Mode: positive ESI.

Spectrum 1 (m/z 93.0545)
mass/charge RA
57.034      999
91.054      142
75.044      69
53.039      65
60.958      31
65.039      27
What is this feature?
Ion C3H9O3+, likely [M+H]+ of C3H8O3; structure open. Likely class: Organooxygen compounds. Observed at 0.7 min.
Chance of each structure for C3H8O3 [M+H]+: Glycerol, OCC(O)CO, p=0.62; none of these, p=0.38
Peak formulas, by exact mass: 57.034 = C3H5O+; 75.044 = C3H7O2+

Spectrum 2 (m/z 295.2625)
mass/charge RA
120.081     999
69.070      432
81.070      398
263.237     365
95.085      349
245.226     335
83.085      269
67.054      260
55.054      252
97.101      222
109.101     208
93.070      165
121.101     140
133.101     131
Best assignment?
No annotation. Observed at 0.7 min.

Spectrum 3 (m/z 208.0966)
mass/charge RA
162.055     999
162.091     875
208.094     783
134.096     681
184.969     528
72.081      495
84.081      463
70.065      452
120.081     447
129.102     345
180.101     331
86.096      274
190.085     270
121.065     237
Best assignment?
No annotation. Observed at 0.7 min.

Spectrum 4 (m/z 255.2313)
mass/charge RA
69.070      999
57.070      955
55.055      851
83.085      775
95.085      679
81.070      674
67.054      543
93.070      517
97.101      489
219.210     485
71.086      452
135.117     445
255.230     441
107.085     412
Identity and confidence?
C16H32O3, seen as [M+H-H2O]+. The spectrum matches 16-hydroxypalmitic acid, O=C(O)CCCCCCCCCCCCCCCO (MSI level 2). The spectrum does not place double bonds or branches. Class: Fatty Acyls. Observed at 0.7 min.
Peak formulas, by exact mass: 55.055 = C4H7+; 57.070 = C4H9+; 67.054 = C5H7+; 69.070 = C5H9+; 71.086 = C5H11+; 81.070 = C6H9+; 83.085 = C6H11+; 93.070 = C7H9+; 95.085 = C7H11+; 97.101 = C7H13+; 107.085 = C8H11+; 135.117 = C10H15+; 219.210 = C16H27+; 255.230 = precursor

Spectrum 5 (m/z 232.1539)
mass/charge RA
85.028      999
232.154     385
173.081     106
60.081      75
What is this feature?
CAR 4:0, C11H21NO4, [M+H]+; acylcarnitine by its class-specific fragments. Observed at 0.7 min.
Peak formulas, by exact mass: 60.081 = C3H10N+; 85.028 = C4H5O2+; 173.081 = C8H13O4+; 232.154 = precursor

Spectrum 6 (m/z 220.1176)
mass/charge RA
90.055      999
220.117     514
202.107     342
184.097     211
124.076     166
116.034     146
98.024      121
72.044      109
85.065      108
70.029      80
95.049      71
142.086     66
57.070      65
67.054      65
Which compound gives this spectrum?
pantothenic acid, C9H17NO5, [M+H]+, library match (level 2). SMILES CC(C)(CO)C(O)C(=O)NCCC(=O)O. Observed at 0.7 min.
Peak formulas, by exact mass: 57.070 = C4H9+; 67.054 = C5H7+; 70.029 = C3H4NO+; 72.044 = C3H6NO+; 85.065 = C5H9O+; 90.055 = C3H8NO2+; 95.049 = C6H7O+; 98.024 = C4H4NO2+; 116.034 = C4H6NO3+ from *C(=O)NCCC(=O)O; 124.076 = C7H10NO+; 142.086 = C7H12NO2+; 184.097 = C9H14NO3+; 202.107 = C9H16NO4+; 220.117 = precursor

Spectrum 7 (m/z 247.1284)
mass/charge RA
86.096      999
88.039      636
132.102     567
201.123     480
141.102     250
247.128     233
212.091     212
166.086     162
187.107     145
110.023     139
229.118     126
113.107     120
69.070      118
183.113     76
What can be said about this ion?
Formula C10H18N2O5, ion [M+H]+. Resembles aspartylleucine (O=C(O)C(CC(C)C)NC(=O)C(N)CC(=O)O) but not peak for peak; possibly an isomer. Observed at 0.8 min.
Peak formulas, by exact mass: 69.070 = C5H9+; 86.096 = C5H12N+; 88.039 = C3H6NO2+; 110.023 = C5H4NO2+; 113.107 = C6H13N2+; 132.102 = C6H14NO2+; 141.102 = C7H13N2O+; 166.086 = C9H12NO2+; 183.113 = C9H15N2O2+; 187.107 = C8H15N2O3+; 201.123 = C9H17N2O3+; 212.091 = C10H14NO4+; 229.118 = C10H17N2O4+; 247.128 = precursor

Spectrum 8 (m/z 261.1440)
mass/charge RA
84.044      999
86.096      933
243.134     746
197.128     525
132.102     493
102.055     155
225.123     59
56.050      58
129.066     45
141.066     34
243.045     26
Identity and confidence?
Ion C11H21N2O5+, likely [M+H]+ of C11H20N2O5; structure open. Observed at 0.8 min.
Chance of each structure for C11H20N2O5 [M+H]+: glutamylisoleucine, CCC(C)C(NC(=O)C(N)CCC(=O)O)C(=O)O, p=0.43; Glu-Leu, CC(C)CC(NC(=O)C(N)CCC(=O)O)C(=O)O, p=0.03; gamma-Glu-Ile, CCC(C)C(NC(=O)CCC(N)C(=O)O)C(=O)O, p=0.03; none of these, p=0.51
Peak formulas, by exact mass: 56.050 = C3H6N+; 84.044 = C4H6NO+; 86.096 = C5H12N+; 102.055 = C4H8NO2+; 129.066 = C5H9N2O2+; 132.102 = C6H14NO2+; 197.128 = C10H17N2O2+; 225.123 = C11H17N2O3+; 243.134 = C11H19N2O4+

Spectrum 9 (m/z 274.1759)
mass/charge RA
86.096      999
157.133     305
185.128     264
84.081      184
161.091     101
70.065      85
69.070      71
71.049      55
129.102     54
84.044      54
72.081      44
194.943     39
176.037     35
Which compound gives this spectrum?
Ion C12H24N3O4+, likely [M+H]+ of C12H23N3O4; structure open. Observed at 0.8 min.
Chance of each structure for C12H23N3O4 [M+H]+: Ile-Ala-Ala, CCC(C)C(N)C(=O)NC(C)C(=O)NC(C)C(=O)O, p=0.15; Leu-Ala-Ala, CC(C)CC(N)C(=O)NC(C)C(=O)NC(C)C(=O)O, p=0.11; none of these, p=0.74
Peak formulas, by exact mass: 69.070 = C5H9+; 70.065 = C4H8N+; 71.049 = C4H7O+; 72.081 = C4H10N+; 84.044 = C4H6NO+; 84.081 = C5H10N+; 86.096 = C5H12N+; 129.102 = C6H13N2O+; 157.133 = C8H17N2O+; 161.091 = C6H13N2O3+; 185.128 = C9H17N2O2+

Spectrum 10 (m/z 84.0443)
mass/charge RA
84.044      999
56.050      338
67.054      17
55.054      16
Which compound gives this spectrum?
The ion is C4H6NO+. Possibly formed in the source. Observed at 0.8 min.
Peak formulas, by exact mass: 56.050 = C3H6N+; 84.044 = precursor

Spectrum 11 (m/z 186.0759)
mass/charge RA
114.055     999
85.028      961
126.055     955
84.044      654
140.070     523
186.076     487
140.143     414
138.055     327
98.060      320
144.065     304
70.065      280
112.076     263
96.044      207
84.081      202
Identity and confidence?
The ion is C8H12NO4+. Observed at 0.8 min.
Peak formulas, by exact mass: 70.065 = C4H8N+; 84.044 = C4H6NO+; 84.081 = C5H10N+; 85.028 = C4H5O2+; 96.044 = C5H6NO+; 98.060 = C5H8NO+; 112.076 = C6H10NO+; 114.055 = C5H8NO2+; 126.055 = C6H8NO2+; 138.055 = C7H8NO2+; 140.070 = C7H10NO2+; 144.065 = C6H10NO3+; 186.076 = precursor

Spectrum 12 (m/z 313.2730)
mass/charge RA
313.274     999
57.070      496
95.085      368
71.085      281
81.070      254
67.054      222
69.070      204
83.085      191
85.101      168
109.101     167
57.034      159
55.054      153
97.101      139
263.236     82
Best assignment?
Precursor ion composition C19H37O3+; no structure assigned. Observed at 0.8 min.
Peak formulas, by exact mass: 55.054 = C4H7+; 57.034 = C3H5O+; 57.070 = C4H9+; 67.054 = C5H7+; 69.070 = C5H9+; 71.085 = C5H11+; 81.070 = C6H9+; 83.085 = C6H11+; 85.101 = C6H13+; 95.085 = C7H11+; 97.101 = C7H13+; 109.101 = C8H13+; 263.236 = C18H31O+; 313.274 = precursor

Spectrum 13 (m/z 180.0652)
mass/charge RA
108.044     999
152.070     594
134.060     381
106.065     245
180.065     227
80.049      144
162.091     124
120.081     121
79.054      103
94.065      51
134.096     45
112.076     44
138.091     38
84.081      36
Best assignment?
The ion is C9H10NO3+. Observed at 0.8 min.
Chance of each structure: alapyridaine, CC(C(=O)[O-])[n+]1cc(O)ccc1CO as [M+H-H2O]+, p=0.04; 2-[2-formyl-5-(hydroxymethyl)pyrrol-1-yl]propanoic acid, CC(C(=O)O)n1c(C=O)ccc1CO as [M+H-H2O]+ (in silico), p=0.04; CC1C(=O)OCc2ccc(C=O)n21 as [M+H]+, p=0.03; none of these, p=0.89
Peak formulas, by exact mass: 79.054 = C6H7+; 80.049 = C5H6N+; 94.065 = C6H8N+; 106.065 = C7H8N+; 108.044 = C6H6NO+; 134.060 = C8H8NO+; 152.070 = C8H10NO2+; 180.065 = precursor

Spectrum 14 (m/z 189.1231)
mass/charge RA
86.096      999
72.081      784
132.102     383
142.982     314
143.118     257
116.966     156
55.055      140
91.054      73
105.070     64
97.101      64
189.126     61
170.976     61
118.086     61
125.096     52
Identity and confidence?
Ion C8H17N2O3+, likely [M+H]+ of C8H16N2O3; structure open. Observed at 0.9 min.
Peak formulas, by exact mass: 55.055 = C4H7+; 72.081 = C4H10N+; 86.096 = C5H12N+; 91.054 = C7H7+; 97.101 = C7H13+; 118.086 = C5H12NO2+; 132.102 = C6H14NO2+; 143.118 = C7H15N2O+

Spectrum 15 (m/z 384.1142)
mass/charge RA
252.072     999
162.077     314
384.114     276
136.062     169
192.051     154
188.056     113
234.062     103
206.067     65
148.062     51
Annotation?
Neutral formula C14H17N5O8 ([M+H]+); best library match S-N6-succinyladenosine, SMILES O=C(O)CC(Nc1ncnc2c1ncn2C1OC(CO)C(O)C1O)C(=O)O. Observed at 0.9 min.
Peak formulas, by exact mass: 136.062 = C5H6N5+ protonated adenine; 148.062 = C6H6N5+; 162.077 = C7H8N5+; 188.056 = C8H6N5O+; 192.051 = C7H6N5O2+; 206.067 = C8H8N5O2+; 234.062 = C9H8N5O3+; 252.072 = C9H10N5O4+ from *n1cnc2c(NC(CC(=O)O)C(=O)O)ncnc21; 384.114 = precursor

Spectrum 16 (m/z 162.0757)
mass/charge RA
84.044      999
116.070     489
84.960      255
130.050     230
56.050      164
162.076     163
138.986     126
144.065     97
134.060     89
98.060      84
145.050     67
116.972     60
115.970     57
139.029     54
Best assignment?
C6H11NO4, [M+H]+: Glutamic acid gamma methyl ester or an isomer (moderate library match). O(C)C(=O)CCC(N)C(=O)O Possibly an in-source product of scan 15. Observed at 0.9 min.
Peak formulas, by exact mass: 56.050 = C3H6N+; 84.044 = C4H6NO+; 98.060 = C5H8NO+; 116.070 = C5H10NO2+; 130.050 = C5H8NO3+; 144.065 = C6H10NO3+; 145.050 = C6H9O4+; 162.076 = precursor

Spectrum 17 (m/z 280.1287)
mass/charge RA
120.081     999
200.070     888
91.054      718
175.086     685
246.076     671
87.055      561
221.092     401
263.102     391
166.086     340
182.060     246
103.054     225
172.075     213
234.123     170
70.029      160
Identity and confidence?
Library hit: asparaginyl-phenylalanine; C13H17N3O4; [M+H]+; NC(=O)CC(N)C(=O)NC(Cc1ccccc1)C(=O)O. Compound class: Organic acids and derivatives > Carboxylic acids and derivatives. Observed at 0.9 min.
Peak formulas, by exact mass: 70.029 = C3H4NO+; 87.055 = C3H7N2O+; 91.054 = C7H7+ benzyl/tropylium; 103.054 = C8H7+; 120.081 = C8H10N+ phenylalanine immonium; 166.086 = C9H12NO2+ from *NC(Cc1ccccc1)C(=O)O; 172.075 = C11H10NO+; 175.086 = C10H11N2O+; 182.060 = C12H8NO+; 200.070 = C12H10NO2+; 221.092 = C11H13N2O3+ from *C(N)C(=O)NC(Cc1ccccc1)C(=O)O; 234.123 = C12H16N3O2+; 263.102 = C13H15N2O4+

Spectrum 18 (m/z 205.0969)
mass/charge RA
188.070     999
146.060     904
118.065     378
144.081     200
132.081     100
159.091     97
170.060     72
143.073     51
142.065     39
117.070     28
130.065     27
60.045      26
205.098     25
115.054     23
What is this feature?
Neutral formula C11H12N2O2 ([M+H]+); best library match Tryptophan, SMILES NC(Cc1c[nH]c2ccccc12)C(=O)O. Observed at 0.9 min.
Peak formulas, by exact mass: 115.054 = C9H7+; 117.070 = C9H9+; 118.065 = C8H8N+ from *c1c[nH]c2ccccc12; 130.065 = C9H8N+ indolylmethyl (quinolinium); 132.081 = C9H10N+ from *Cc1c[nH]c2ccccc12; 142.065 = C10H8N+; 144.081 = C10H10N+; 146.060 = C9H8NO+; 159.091 = C10H11N2+ tryptophan immonium; 170.060 = C11H8NO+; 188.070 = C11H10NO2+; 205.098 = precursor

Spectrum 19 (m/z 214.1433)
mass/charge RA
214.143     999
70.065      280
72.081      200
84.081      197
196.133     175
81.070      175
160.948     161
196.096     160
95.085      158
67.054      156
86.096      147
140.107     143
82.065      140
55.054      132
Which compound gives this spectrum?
The ion is C11H20NO3+. Observed at 1.0 min.
Peak formulas, by exact mass: 55.054 = C4H7+; 67.054 = C5H7+; 70.065 = C4H8N+; 72.081 = C4H10N+; 81.070 = C6H9+; 82.065 = C5H8N+; 84.081 = C5H10N+; 86.096 = C5H12N+; 95.085 = C7H11+; 140.107 = C8H14NO+; 196.133 = C11H18NO2+; 214.143 = precursor

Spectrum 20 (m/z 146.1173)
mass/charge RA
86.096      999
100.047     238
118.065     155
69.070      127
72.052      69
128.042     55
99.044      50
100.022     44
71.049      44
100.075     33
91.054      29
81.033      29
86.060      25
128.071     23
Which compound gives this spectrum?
The ion is C7H16NO2+. Likely class: Carboxylic acids and derivatives. Observed at 1.1 min.
Peak formulas, by exact mass: 69.070 = C5H9+; 71.049 = C4H7O+; 86.096 = C5H12N+

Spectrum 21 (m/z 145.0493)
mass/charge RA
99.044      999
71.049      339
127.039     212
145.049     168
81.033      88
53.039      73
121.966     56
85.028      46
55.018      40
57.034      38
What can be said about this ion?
The ion is C6H9O4+. Observed at 1.1 min.
Peak formulas, by exact mass: 53.039 = C4H5+; 55.018 = C3H3O+; 71.049 = C4H7O+; 81.033 = C5H5O+; 85.028 = C4H5O2+; 99.044 = C5H7O2+; 127.039 = C6H7O3+; 145.049 = precursor

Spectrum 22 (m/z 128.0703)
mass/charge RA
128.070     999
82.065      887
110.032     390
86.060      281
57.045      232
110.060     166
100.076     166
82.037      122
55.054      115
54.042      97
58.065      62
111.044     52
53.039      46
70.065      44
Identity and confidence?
The ion is C6H10NO2+. Observed at 1.1 min.
Peak formulas, by exact mass: 53.039 = C4H5+; 55.054 = C4H7+; 58.065 = C3H8N+; 70.065 = C4H8N+; 82.065 = C5H8N+; 86.060 = C4H8NO+; 100.076 = C5H10NO+; 110.060 = C6H8NO+; 111.044 = C6H7O2+; 128.070 = precursor

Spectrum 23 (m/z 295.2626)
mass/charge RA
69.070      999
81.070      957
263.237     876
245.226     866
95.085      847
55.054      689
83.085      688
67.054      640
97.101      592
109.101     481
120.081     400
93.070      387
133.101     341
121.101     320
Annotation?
Unknown. Observed at 1.2 min.

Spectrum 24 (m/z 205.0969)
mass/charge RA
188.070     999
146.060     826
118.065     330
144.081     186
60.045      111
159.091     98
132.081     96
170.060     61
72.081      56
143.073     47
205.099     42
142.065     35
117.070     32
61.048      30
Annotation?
Tryptophan, C11H12N2O2, [M+H]+, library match (level 2). SMILES NC(Cc1c[nH]c2ccccc12)C(=O)O. Observed at 1.3 min.
Peak formulas, by exact mass: 117.070 = C9H9+; 118.065 = C8H8N+ from *c1c[nH]c2ccccc12; 132.081 = C9H10N+ from *Cc1c[nH]c2ccccc12; 142.065 = C10H8N+; 144.081 = C10H10N+; 146.060 = C9H8NO+; 159.091 = C10H11N2+ tryptophan immonium; 170.060 = C11H8NO+; 188.070 = C11H10NO2+

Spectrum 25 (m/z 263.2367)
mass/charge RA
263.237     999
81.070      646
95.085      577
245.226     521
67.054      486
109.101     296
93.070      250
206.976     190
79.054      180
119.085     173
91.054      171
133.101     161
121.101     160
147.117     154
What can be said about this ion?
The ion is C18H31O+. Likely class: Fatty Acyls. Possibly an in-source product of scan 23. Observed at 1.3 min.
Peak formulas, by exact mass: 67.054 = C5H7+; 79.054 = C6H7+; 81.070 = C6H9+; 91.054 = C7H7+; 93.070 = C7H9+; 95.085 = C7H11+; 109.101 = C8H13+; 119.085 = C9H11+; 121.101 = C9H13+; 133.101 = C10H13+; 147.117 = C11H15+; 245.226 = C18H29+; 263.237 = precursor

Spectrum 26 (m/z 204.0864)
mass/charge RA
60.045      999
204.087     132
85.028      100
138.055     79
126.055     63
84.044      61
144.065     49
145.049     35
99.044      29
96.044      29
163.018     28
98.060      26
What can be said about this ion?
The ion is C8H14NO5+. Observed at 1.3 min.
Peak formulas, by exact mass: 60.045 = C2H6NO+; 84.044 = C4H6NO+; 85.028 = C4H5O2+; 126.055 = C6H8NO2+; 138.055 = C7H8NO2+; 144.065 = C6H10NO3+; 204.087 = precursor

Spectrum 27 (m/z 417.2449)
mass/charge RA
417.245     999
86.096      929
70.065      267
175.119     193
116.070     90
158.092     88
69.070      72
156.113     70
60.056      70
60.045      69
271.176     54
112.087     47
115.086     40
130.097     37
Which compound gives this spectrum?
Ion C17H33N6O6+, likely [M+H]+ of C17H32N6O6; structure open. Likely class: Polypeptides. Observed at 1.3 min.
Peak formulas, by exact mass: 60.045 = C2H6NO+; 69.070 = C5H9+; 70.065 = C4H8N+; 86.096 = C5H12N+; 112.087 = C5H10N3+; 115.086 = C5H11N2O+; 116.070 = C5H10NO2+; 156.113 = C7H14N3O+; 158.092 = C6H12N3O2+; 175.119 = C6H15N4O2+; 271.176 = C12H23N4O3+; 417.245 = precursor

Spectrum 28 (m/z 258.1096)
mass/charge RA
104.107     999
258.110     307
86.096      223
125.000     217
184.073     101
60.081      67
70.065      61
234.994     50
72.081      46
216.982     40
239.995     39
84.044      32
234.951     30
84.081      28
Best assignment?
No confident match or formula. Observed at 1.3 min.

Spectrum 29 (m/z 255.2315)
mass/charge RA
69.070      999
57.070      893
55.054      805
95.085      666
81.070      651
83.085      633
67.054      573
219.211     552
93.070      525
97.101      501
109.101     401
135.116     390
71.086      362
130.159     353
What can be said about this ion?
The ion is C16H31O2+. Likely class: Fatty Acyls. Observed at 1.4 min.
Peak formulas, by exact mass: 55.054 = C4H7+; 57.070 = C4H9+; 67.054 = C5H7+; 69.070 = C5H9+; 71.086 = C5H11+; 81.070 = C6H9+; 83.085 = C6H11+; 93.070 = C7H9+; 95.085 = C7H11+; 97.101 = C7H13+; 109.101 = C8H13+; 135.116 = C10H15+; 219.211 = C16H27+

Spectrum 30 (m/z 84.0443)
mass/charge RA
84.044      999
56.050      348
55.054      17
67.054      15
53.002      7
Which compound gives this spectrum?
The ion is C4H6NO+. Possibly formed in the source. Observed at 1.4 min.
Peak formulas, by exact mass: 56.050 = C3H6N+; 84.044 = precursor

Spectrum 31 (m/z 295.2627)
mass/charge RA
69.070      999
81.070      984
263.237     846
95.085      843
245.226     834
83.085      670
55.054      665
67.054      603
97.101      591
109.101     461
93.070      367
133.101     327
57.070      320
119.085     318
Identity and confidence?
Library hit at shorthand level: FA 18:1;O methyl ester | C19H36O3 | [M+H-H2O]+. (fatty acid ester). Observed at 1.4 min.
Peak formulas, by exact mass: 55.054 = C4H7+; 57.070 = C4H9+; 67.054 = C5H7+; 69.070 = C5H9+; 81.070 = C6H9+; 83.085 = C6H11+; 93.070 = C7H9+; 95.085 = C7H11+; 97.101 = C7H13+; 109.101 = C8H13+; 119.085 = C9H11+; 133.101 = C10H13+; 245.226 = C18H29+; 263.237 = C18H31O+

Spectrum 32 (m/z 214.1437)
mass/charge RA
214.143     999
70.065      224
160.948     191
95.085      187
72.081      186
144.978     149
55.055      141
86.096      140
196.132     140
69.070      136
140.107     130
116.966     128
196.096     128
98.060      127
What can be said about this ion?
The ion is C11H20NO3+. Observed at 1.4 min.
Peak formulas, by exact mass: 55.055 = C4H7+; 69.070 = C5H9+; 70.065 = C4H8N+; 72.081 = C4H10N+; 86.096 = C5H12N+; 95.085 = C7H11+; 98.060 = C5H8NO+; 140.107 = C8H14NO+; 196.132 = C11H18NO2+; 214.143 = precursor

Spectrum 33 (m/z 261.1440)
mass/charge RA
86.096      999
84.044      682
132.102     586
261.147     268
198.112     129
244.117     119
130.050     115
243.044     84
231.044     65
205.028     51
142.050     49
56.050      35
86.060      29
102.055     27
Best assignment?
gamma-Glutamylleucine, C11H20N2O5, [M+H]+, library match (level 2). SMILES OC(=O)C(N)CCC(O)=NC(CC(C)C)C(=O)O No standard was run, so an isomer is possible. (Organic acids and derivatives / Carboxylic acids and derivatives). Observed at 1.5 min.
Peak formulas, by exact mass: 56.050 = C3H6N+; 84.044 = C4H6NO+; 86.060 = C4H8NO+; 86.096 = C5H12N+; 102.055 = C4H8NO2+; 130.050 = C5H8NO3+; 132.102 = C6H14NO2+; 142.050 = C6H8NO3+; 198.112 = C10H16NO3+; 244.117 = C11H18NO5+; 261.147 = precursor

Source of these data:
Species: Mus musculus
Mass spectrometer: Q Exactive
Preparation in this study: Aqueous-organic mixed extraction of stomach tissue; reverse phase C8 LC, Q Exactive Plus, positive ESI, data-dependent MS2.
Run details: material: stomach tissue; method: C8 reverse phase, positive ESI, Q Exactive Plus, ddMS2; health: uninfected; time: 12 days; stomach position: left
Title: Mice GIMap Stomach Positive
Repository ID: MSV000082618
